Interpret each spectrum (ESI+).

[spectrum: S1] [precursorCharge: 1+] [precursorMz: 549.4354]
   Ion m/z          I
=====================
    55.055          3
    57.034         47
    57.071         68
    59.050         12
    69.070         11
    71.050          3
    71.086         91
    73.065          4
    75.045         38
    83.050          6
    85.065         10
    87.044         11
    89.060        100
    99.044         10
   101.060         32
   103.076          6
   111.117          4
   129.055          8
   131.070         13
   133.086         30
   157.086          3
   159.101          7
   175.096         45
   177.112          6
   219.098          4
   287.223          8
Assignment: Fragment formulas: 71.086 C5H11+, 57.071 C4H9+. Ion formula C30H61O8+; adduct and structure open. (p = 0.93). Elutes at 372 s.

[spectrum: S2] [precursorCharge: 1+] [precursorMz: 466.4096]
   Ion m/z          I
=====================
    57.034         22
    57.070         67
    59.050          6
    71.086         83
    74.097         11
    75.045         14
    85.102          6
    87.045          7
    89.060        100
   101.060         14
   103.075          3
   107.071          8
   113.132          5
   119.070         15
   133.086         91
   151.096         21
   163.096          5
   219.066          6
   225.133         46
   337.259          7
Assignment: Fragments: 225.133 C9H21O6+, 71.086 C5H11+, 57.070 C4H9+, 57.034 C3H5O+. Likely formula C25H52O6 ([M+NH4]+, ion C25H56NO6+). (p = 0.91). Elutes at 365 s.

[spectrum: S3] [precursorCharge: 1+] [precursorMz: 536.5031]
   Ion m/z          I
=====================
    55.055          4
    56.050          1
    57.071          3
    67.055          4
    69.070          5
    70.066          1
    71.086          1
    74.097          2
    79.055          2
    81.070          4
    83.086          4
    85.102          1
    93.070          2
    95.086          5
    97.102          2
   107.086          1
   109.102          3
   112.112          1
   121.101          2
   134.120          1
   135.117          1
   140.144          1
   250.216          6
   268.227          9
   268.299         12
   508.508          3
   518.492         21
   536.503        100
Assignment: Peaks explained: 518.492 C34H64NO2+, 268.299 C18H38N+, 268.227 C16H30NO2+, 250.216 C16H28NO+, 95.086 C7H11+, 69.070 C5H9+. Ion formula C34H66NO3+; adduct and structure open. (p = 0.99). Elutes at 368 s.
Candidates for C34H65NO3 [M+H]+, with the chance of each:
20% CCCCCCCCC=CCCCCCCCCNC(=O)CCCCCCCCCCCCCCC(=O)O (in silico)
80% not listed

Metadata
Organism or sample type: Streptomyces sp.
Mass spectrometer: Q Exactive HF
Method: high mass range acquisition
Title: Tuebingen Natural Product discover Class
Tags: Natural compounds, Streptomyces
